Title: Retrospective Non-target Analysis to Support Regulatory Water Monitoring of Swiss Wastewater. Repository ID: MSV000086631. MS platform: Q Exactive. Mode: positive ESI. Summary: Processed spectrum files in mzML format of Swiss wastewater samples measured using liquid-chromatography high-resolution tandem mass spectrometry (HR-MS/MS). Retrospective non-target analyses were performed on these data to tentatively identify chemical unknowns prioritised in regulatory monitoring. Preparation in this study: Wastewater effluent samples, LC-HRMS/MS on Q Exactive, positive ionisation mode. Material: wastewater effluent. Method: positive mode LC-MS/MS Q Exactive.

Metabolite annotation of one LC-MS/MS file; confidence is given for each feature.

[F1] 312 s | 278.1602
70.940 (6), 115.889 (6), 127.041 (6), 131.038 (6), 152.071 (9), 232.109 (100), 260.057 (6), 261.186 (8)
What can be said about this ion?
Unassigned.

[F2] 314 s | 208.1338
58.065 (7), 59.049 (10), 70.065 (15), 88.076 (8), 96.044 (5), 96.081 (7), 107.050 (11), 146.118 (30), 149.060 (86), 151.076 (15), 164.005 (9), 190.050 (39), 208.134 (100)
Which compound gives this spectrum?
Composition C12H18NO2+; not identified further. Confidence 0.99.
Ranked candidates for C12H18NO2 [M]+: CC(=O)OC(c1ccccc1)[N+](C)(C)C (in silico) 0.12 | CC(=O)Oc1cccc(C[N+](C)(C)C)c1 (in silico) 0.06 | Benzoylcholine, C[N+](C)(C)CCOC(=O)c1ccccc1 0.03 | not listed 0.79
Annotated peaks: 208.134: C12H18NO2+ (precursor) | 151.076: C9H11O2+ (loss of C3H7N) | 149.060: C9H9O2+ (loss of C3H9N) | 107.050: C7H7O+ | 96.081: C6H10N+ | 96.044: C5H6NO+ | 88.076: C4H10NO+ | 70.065: C4H8N+ | 59.049: C3H7O+ | 58.065: C3H8N+

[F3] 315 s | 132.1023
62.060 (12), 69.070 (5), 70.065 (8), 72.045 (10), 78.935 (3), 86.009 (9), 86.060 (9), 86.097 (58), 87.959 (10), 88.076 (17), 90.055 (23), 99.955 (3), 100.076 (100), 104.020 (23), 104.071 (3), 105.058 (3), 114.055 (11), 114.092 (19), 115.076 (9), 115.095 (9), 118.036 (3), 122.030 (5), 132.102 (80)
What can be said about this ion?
Composition C6H14NO2+; not identified further. May be an in-source fragment. Confidence 1.00.
Annotated peaks: 132.102: C6H14NO2+ (precursor) | 115.076: C6H11O2+ (loss of NH3) | 114.092: C6H12NO+ (loss of H2O) | 100.076: C5H10NO+ (loss of CH4O) | 90.055: C3H8NO2+ (loss of C3H6) | 88.076: C4H10NO+ (loss of C2H4O) | 86.097: C5H12N+ (loss of CH2O2) | 86.060: C4H8NO+ (loss of C2H6O) | 72.045: C3H6NO+ (loss of C3H8O) | 70.065: C4H8N+ (loss of C2H6O2) | 69.070: C5H9+ (loss of CH5NO2) | 62.060: C2H8NO+ (loss of C4H6O)

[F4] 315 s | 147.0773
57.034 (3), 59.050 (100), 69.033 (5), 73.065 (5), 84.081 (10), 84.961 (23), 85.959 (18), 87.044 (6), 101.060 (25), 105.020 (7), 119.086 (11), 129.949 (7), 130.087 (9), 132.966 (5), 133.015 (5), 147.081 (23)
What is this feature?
Composition C5H11N2O3+; not identified further. Confidence 0.92.
Annotated peaks: 87.044: C4H7O2+ (loss of CH4N2O) | 73.065: C4H9O+ (loss of CH2N2O2) | 69.033: C4H5O+ (loss of CH6N2O2) | 59.050: C3H7O+ (loss of C2H4N2O2)

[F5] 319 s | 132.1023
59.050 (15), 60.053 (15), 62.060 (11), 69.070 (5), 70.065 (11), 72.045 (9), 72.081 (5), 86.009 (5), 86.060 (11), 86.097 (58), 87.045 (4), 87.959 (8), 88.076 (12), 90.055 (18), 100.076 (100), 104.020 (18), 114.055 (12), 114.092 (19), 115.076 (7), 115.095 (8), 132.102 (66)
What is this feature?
Composition C6H14NO2+; not identified further. May be an in-source fragment. Confidence 1.00.
Annotated peaks: 132.102: C6H14NO2+ (precursor) | 115.076: C6H11O2+ (loss of NH3) | 114.092: C6H12NO+ (loss of H2O) | 100.076: C5H10NO+ (loss of CH4O) | 90.055: C3H8NO2+ (loss of C3H6) | 88.076: C4H10NO+ (loss of C2H4O) | 86.097: C5H12N+ (loss of CH2O2) | 86.060: C4H8NO+ (loss of C2H6O) | 72.081: C4H10N+ (loss of C2H4O2) | 72.045: C3H6NO+ (loss of C3H8O) | 70.065: C4H8N+ (loss of C2H6O2) | 69.070: C5H9+ (loss of CH5NO2) | 62.060: C2H8NO+ (loss of C4H6O) | 59.050: C3H7O+ (loss of C3H7NO)

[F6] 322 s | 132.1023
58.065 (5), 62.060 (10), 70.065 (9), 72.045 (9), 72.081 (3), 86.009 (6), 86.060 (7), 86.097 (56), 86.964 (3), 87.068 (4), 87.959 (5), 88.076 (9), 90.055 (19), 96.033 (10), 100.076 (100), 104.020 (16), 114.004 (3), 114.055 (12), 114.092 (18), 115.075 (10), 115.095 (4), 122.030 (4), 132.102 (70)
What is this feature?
Composition C6H14NO2+; not identified further. May be an in-source fragment. Confidence 1.00.
Annotated peaks: 132.102: C6H14NO2+ (precursor) | 115.075: C6H11O2+ (loss of NH3) | 114.092: C6H12NO+ (loss of H2O) | 100.076: C5H10NO+ (loss of CH4O) | 90.055: C3H8NO2+ (loss of C3H6) | 88.076: C4H10NO+ (loss of C2H4O) | 86.097: C5H12N+ (loss of CH2O2) | 86.060: C4H8NO+ (loss of C2H6O) | 72.045: C3H6NO+ (loss of C3H8O) | 70.065: C4H8N+ (loss of C2H6O2) | 62.060: C2H8NO+ (loss of C4H6O) | 58.065: C3H8N+ (loss of C3H6O2)

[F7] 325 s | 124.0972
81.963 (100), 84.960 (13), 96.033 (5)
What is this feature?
No confident match or formula.

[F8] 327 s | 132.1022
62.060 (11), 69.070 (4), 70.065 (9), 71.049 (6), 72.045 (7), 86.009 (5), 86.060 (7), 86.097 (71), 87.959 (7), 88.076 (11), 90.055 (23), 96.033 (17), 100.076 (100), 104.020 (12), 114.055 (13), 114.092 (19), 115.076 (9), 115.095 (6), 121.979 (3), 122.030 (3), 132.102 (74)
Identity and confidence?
Composition C6H14NO2+; not identified further. May be an in-source fragment. Confidence 1.00.
Annotated peaks: 132.102: C6H14NO2+ (precursor) | 115.076: C6H11O2+ (loss of NH3) | 114.092: C6H12NO+ (loss of H2O) | 100.076: C5H10NO+ (loss of CH4O) | 90.055: C3H8NO2+ (loss of C3H6) | 88.076: C4H10NO+ (loss of C2H4O) | 86.097: C5H12N+ (loss of CH2O2) | 86.060: C4H8NO+ (loss of C2H6O) | 72.045: C3H6NO+ (loss of C3H8O) | 71.049: C4H7O+ (loss of C2H7NO) | 70.065: C4H8N+ (loss of C2H6O2) | 69.070: C5H9+ (loss of CH5NO2) | 62.060: C2H8NO+ (loss of C4H6O)

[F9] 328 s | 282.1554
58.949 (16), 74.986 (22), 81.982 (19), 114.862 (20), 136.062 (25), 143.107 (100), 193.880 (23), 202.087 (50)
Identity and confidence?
Not annotated.

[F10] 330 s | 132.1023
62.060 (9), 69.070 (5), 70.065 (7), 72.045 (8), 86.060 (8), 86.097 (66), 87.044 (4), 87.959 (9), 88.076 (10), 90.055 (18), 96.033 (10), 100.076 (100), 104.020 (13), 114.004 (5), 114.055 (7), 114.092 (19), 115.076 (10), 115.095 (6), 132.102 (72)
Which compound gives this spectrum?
C6H14NO2+; most likely C6H13NO2 as [M+H]+. No structure assigned. Confidence 0.99.
Ranked candidates for C6H13NO2 [M+H]+: Leucine, CC(C)CC(N)C(=O)O 0.13 | NAE 4:0, CCCC(=O)NCCO 0.05 | N-(2-hydroxyethyl)-2-methylpropanamide, CC(C)C(=O)NCCO 0.03 | not listed 0.79
Annotated peaks: 132.102: C6H14NO2+ (precursor) | 115.076: C6H11O2+ (loss of NH3) | 114.092: C6H12NO+ (loss of H2O) | 100.076: C5H10NO+ (loss of CH4O) | 90.055: C3H8NO2+ (loss of C3H6) | 88.076: C4H10NO+ (loss of C2H4O) | 86.097: C5H12N+ (loss of CH2O2) | 86.060: C4H8NO+ (loss of C2H6O) | 72.045: C3H6NO+ (loss of C3H8O) | 70.065: C4H8N+ (loss of C2H6O2) | 69.070: C5H9+ (loss of CH5NO2) | 62.060: C2H8NO+ (loss of C4H6O)

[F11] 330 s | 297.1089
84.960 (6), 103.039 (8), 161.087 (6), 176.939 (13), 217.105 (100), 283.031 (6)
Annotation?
No confident match or formula.

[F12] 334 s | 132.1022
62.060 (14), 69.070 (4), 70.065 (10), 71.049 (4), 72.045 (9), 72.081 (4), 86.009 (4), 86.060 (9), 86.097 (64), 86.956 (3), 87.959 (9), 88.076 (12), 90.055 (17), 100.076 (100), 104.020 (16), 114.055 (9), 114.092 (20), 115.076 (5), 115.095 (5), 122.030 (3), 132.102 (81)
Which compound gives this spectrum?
C6H14NO2+; most likely C6H13NO2 as [M+H]+. No structure assigned. Confidence 0.99.
Ranked candidates for C6H13NO2 [M+H]+: Leucine, CC(C)CC(N)C(=O)O 0.13 | NAE 4:0, CCCC(=O)NCCO 0.05 | N-(2-hydroxyethyl)-2-methylpropanamide, CC(C)C(=O)NCCO 0.03 | not listed 0.79
Annotated peaks: 132.102: C6H14NO2+ (precursor) | 115.076: C6H11O2+ (loss of NH3) | 114.092: C6H12NO+ (loss of H2O) | 100.076: C5H10NO+ (loss of CH4O) | 90.055: C3H8NO2+ (loss of C3H6) | 88.076: C4H10NO+ (loss of C2H4O) | 86.097: C5H12N+ (loss of CH2O2) | 86.060: C4H8NO+ (loss of C2H6O) | 72.081: C4H10N+ (loss of C2H4O2) | 72.045: C3H6NO+ (loss of C3H8O) | 70.065: C4H8N+ (loss of C2H6O2) | 69.070: C5H9+ (loss of CH5NO2) | 62.060: C2H8NO+ (loss of C4H6O)
